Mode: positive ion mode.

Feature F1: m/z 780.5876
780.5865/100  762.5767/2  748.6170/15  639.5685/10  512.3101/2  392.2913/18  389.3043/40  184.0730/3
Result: Composition C45H83NO7P+; not identified further. Class: Glycerophospholipids. RT 7.7 min.
Peaks: 184.0730 C5H15NO4P+ | 389.3043 C25H41O3+ | 392.2913 C20H43NO4P+ | 639.5685 C43H75O3+ | 780.5865 C45H83NO7P+ (precursor)

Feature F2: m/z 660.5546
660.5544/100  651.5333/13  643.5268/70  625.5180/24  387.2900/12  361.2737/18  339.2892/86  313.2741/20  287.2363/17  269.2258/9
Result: Fragments are those of a diacylglycerol. Mass fits DG 38:5, C41H70O5, as [M+NH4]+. RT 7.6 min.
Peaks: 269.2258 C20H29+ | 287.2363 C20H31O+ | 313.2741 C19H37O3+ | 339.2892 C21H39O3+ | 361.2737 C23H37O3+ | 387.2900 C25H39O3+ | 625.5180 C41H69O4+ | 643.5268 C41H71O5+ | 660.5544 C41H74NO5+ (precursor)

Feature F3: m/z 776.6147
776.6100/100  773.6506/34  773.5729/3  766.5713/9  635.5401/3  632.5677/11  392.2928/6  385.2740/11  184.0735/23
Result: phosphatidylcholine; PC 35:0; C43H86NO8P; [M+H]+. RT 7.5 min.
Peaks: 184.0735 C5H15NO4P+ | 635.5401 C36H76O6P+ | 776.6100 C43H87NO8P+ (precursor)

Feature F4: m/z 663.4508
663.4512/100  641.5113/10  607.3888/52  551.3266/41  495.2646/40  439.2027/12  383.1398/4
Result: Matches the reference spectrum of Tris(2,4-di-tert-butylphenyl)phosphate. Formula C42H63O4P, ion [M+H]+, structure CC(C)(C)c1ccc(OP(=O)(Oc2ccc(C(C)(C)C)cc2C(C)(C)C)Oc2ccc(C(C)(C)C)cc2C(C)(C)C)c(C(C)(C)C)c1. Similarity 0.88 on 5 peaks. RT 7.6 min.
Peaks: 383.1398 C22H24O4P+ | 439.2027 C26H32O4P+ | 495.2646 C30H40O4P+ | 551.3266 C34H48O4P+ | 607.3888 C38H56O4P+ | 663.4512 C42H64O4P+ (precursor)

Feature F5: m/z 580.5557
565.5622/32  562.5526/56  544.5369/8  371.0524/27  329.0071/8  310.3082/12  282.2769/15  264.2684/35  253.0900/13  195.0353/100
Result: Unassigned. RT 7.7 min.

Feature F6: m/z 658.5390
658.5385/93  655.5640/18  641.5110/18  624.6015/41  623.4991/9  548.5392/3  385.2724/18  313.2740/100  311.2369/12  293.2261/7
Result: Level 3: DG 16:0_22:6 | C41H68O5 | [M+NH4]+. RT 7.4 min.
Peaks: 293.2261 C22H29+ | 311.2369 C22H31O+ | 313.2740 C19H37O3+ | 385.2724 C25H37O3+ | 641.5110 C41H69O5+ | 658.5385 C41H72NO5+ (precursor)

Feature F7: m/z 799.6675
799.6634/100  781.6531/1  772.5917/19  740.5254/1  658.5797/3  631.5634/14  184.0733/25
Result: [M+H]+ of SM 41:2;O2, C46H91N2O6P (rule-based lipid annotation). RT 7.5 min.
Peaks: 184.0733 C5H15NO4P+ | 799.6634 C46H92N2O6P+ (precursor)

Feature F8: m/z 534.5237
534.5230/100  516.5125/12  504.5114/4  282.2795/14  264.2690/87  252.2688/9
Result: Composition C35H68NO2+; not identified further. RT 7.1 min.
Peaks: 252.2688 C17H34N+ | 264.2690 C18H34N+ | 282.2795 C18H36NO+ | 504.5114 C34H66NO+ | 516.5125 C35H66NO+ | 534.5230 C35H68NO2+ (precursor)

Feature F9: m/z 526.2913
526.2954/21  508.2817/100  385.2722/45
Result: LPE 22:6, C27H44NO7P, [M+H]+; lysophosphatidylethanolamine by its class-specific fragments. RT 6.6 min.
Peaks: 508.2817 C27H43NO6P+ | 526.2954 C27H45NO7P+ (precursor)

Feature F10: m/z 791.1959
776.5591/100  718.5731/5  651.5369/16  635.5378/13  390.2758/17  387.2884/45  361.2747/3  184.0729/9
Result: No annotation. RT 6.9 min.

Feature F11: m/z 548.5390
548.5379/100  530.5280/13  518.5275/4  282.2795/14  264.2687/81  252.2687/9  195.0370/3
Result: Composition C36H70NO2+; not identified further. Class: Sphingolipids. RT 7.4 min.
Peaks: 252.2687 C17H34N+ | 264.2687 C18H34N+ | 282.2795 C18H36NO+ | 518.5275 C35H68NO+ | 530.5280 C36H68NO+ | 548.5379 C36H70NO2+ (precursor)

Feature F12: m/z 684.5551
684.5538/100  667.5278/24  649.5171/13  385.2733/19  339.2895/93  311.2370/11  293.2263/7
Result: [M+NH4]+ of DG 18:1_22:6, C43H70O5 (rule-based lipid annotation). Double-bond positions are not determined. RT 7.5 min.
Peaks: 293.2263 C22H29+ | 311.2370 C22H31O+ | 339.2895 C21H39O3+ | 385.2733 C25H37O3+ | 649.5171 C43H69O4+ | 667.5278 C43H71O5+ | 684.5538 C43H74NO5+ (precursor)

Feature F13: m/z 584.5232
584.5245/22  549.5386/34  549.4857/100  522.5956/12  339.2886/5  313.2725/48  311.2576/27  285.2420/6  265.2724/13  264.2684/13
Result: Level 3: DG 16:0_16:1 | C35H66O5 | [M+NH4]+. Chain lengths come from the fragments; sn-positions and double-bond positions are open. RT 7.5 min.
Peaks: 264.2684 C18H34N+ | 285.2420 C17H33O3+ | 311.2576 C19H35O3+ | 313.2725 C19H37O3+ | 339.2886 C21H39O3+ | 549.4857 C35H65O4+ | 584.5245 C35H70NO5+ (precursor)

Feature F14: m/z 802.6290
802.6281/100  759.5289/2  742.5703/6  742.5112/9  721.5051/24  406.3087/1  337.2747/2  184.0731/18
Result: [M+H]+ of PC 37:1, C45H88NO8P (rule-based lipid annotation). RT 7.6 min.
Peaks: 184.0731 C5H15NO4P+ | 337.2747 C21H37O3+ | 802.6281 C45H89NO8P+ (precursor)

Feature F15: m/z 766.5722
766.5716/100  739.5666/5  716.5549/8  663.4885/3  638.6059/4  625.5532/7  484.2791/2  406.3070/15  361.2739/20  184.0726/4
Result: Composition C44H81NO7P+; not identified further. Class: Glycerophospholipids. RT 7.5 min.
Peaks: 184.0726 C5H15NO4P+ | 361.2739 C23H37O3+ | 406.3070 C21H45NO4P+ | 625.5532 C42H73O3+ | 663.4885 C43H68O3P+ | 739.5666 C43H80O7P+ | 766.5716 C44H81NO7P+ (precursor)

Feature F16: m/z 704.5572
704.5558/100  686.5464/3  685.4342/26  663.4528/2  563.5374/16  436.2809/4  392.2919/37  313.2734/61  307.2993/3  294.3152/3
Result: C39H79NO7P+; most likely C39H78NO7P as [M+H]+. No structure assigned. RT 7.6 min.
Peaks: 294.3152 C20H40N+ | 307.2993 C21H39O+ | 313.2734 C19H37O3+ | 392.2919 C20H43NO4P+ | 436.2809 C21H43NO6P+ | 563.5374 C37H71O3+ | 686.5464 C39H77NO6P+ | 704.5558 C39H79NO7P+ (precursor)

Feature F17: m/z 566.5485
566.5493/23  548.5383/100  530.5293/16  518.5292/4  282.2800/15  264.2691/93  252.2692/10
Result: ceramide; Cer 18:1;O2/18:0; C36H71NO3; [M+H]+. RT 7.4 min.
Peaks: 252.2692 C17H34N+ | 264.2691 C18H34N+ | 282.2800 C18H36NO+ | 518.5292 C35H68NO+ | 530.5293 C36H68NO+ | 548.5383 C36H70NO2+ | 566.5493 C36H72NO3+ (precursor)

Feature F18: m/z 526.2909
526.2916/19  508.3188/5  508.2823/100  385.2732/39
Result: LPE 22:6, C27H44NO7P, [M+H]+; lysophosphatidylethanolamine by its class-specific fragments. RT 7.2 min.
Peaks: 385.2732 C25H37O3+ | 508.2823 C27H43NO6P+ | 526.2916 C27H45NO7P+ (precursor)

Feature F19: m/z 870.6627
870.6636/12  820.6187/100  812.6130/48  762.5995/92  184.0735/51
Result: Unassigned. RT 7.2 min.

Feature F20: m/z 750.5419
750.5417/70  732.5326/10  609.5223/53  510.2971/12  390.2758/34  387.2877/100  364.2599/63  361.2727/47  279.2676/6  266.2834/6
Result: C43H77NO7P+; most likely C43H76NO7P as [M+H]+. No structure assigned. Class: Glycerophospholipids. RT 6.7 min.
Peaks: 266.2834 C18H36N+ | 279.2676 C19H35O+ | 361.2727 C23H37O3+ | 364.2599 C18H39NO4P+ | 387.2877 C25H39O3+ | 390.2758 C20H41NO4P+ | 510.2971 C27H45NO6P+ | 732.5326 C43H75NO6P+ | 750.5417 C43H77NO7P+ (precursor)

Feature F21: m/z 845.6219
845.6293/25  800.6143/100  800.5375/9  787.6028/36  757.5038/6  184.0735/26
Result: Not annotated. RT 7.2 min.

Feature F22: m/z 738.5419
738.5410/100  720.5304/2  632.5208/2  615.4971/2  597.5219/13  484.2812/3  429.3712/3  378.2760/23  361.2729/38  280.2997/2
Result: C42H77NO7P+; most likely C42H76NO7P as [M+H]+. No structure assigned. RT 6.9 min.
Peaks: 280.2997 C19H38N+ | 361.2729 C23H37O3+ | 378.2760 C19H41NO4P+ | 429.3712 C29H49O2+ | 484.2812 C25H43NO6P+ | 597.5219 C40H69O3+ | 632.5208 C39H71NO3P+ | 720.5304 C42H75NO6P+ | 738.5410 C42H77NO7P+ (precursor)

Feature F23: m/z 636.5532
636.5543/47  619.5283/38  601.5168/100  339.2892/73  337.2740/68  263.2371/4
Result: diacylglycerol; DG 18:1_18:2; C39H70O5; [M+NH4]+. RT 7.6 min.
Peaks: 263.2371 C18H31O+ | 337.2740 C21H37O3+ | 339.2892 C21H39O3+ | 601.5168 C39H69O4+ | 619.5283 C39H71O5+

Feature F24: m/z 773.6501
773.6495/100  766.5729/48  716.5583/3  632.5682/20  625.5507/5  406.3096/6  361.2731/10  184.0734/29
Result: [M+H]+ of SM 39:1;O2, C44H89N2O6P (rule-based lipid annotation). RT 7.5 min.
Peaks: 184.0734 C5H15NO4P+ | 361.2731 C23H37O3+ | 773.6495 C44H90N2O6P+ (precursor)

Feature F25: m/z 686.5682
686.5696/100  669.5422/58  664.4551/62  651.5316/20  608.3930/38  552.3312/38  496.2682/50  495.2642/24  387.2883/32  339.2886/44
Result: diacylglycerol; DG 18:1_22:5; C43H72O5; [M+NH4]+. RT 7.7 min.
Peaks: 339.2886 C21H39O3+ | 387.2883 C25H39O3+ | 651.5316 C43H71O4+ | 669.5422 C43H73O5+ | 686.5696 C43H76NO5+ (precursor)

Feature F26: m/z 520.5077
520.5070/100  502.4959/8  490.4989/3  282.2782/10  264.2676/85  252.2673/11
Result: Composition C34H66NO2+; not identified further. Class: Sphingolipids. RT 6.8 min.
Peaks: 252.2673 C17H34N+ | 264.2676 C18H34N+ | 282.2782 C18H36NO+ | 502.4959 C34H64NO+ | 520.5070 C34H66NO2+ (precursor)

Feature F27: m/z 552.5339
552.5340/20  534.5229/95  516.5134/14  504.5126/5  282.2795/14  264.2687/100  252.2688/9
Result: Cer 18:1;O2/17:0, C35H69NO3, [M+H]+; ceramide by its class-specific fragments. Double-bond positions are not determined. RT 7.1 min.
Peaks: 252.2688 C17H34N+ | 264.2687 C18H34N+ | 282.2795 C18H36NO+ | 504.5126 C34H66NO+ | 516.5134 C35H66NO+ | 534.5229 C35H68NO2+ | 552.5340 C35H70NO3+ (precursor)

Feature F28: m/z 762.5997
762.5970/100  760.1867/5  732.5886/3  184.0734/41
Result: phosphatidylcholine; PC 34:0; C42H84NO8P; [M+H]+. Sum composition; the individual chains are not resolved. RT 7.3 min.
Peaks: 184.0734 C5H15NO4P+ | 732.5886 C41H83NO7P+ | 762.5970 C42H85NO8P+ (precursor)

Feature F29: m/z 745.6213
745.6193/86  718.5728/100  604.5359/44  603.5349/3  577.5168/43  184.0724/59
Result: Lipid: SM 37:1;O2 (C42H85N2O6P, [M+H]+). RT 6.8 min.
Peaks: 184.0724 C5H15NO4P+ | 745.6193 C42H86N2O6P+ (precursor)

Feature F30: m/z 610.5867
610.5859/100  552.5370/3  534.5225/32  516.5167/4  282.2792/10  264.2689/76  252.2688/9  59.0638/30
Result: Unknown. RT 7.1 min.

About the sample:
Species: Rattus norvegicus
Preparation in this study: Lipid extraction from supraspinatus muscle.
Health: rotator cuff tear
Time: 10 days after surgery
Setting: right shoulder
Material: supraspinatus muscle
Title: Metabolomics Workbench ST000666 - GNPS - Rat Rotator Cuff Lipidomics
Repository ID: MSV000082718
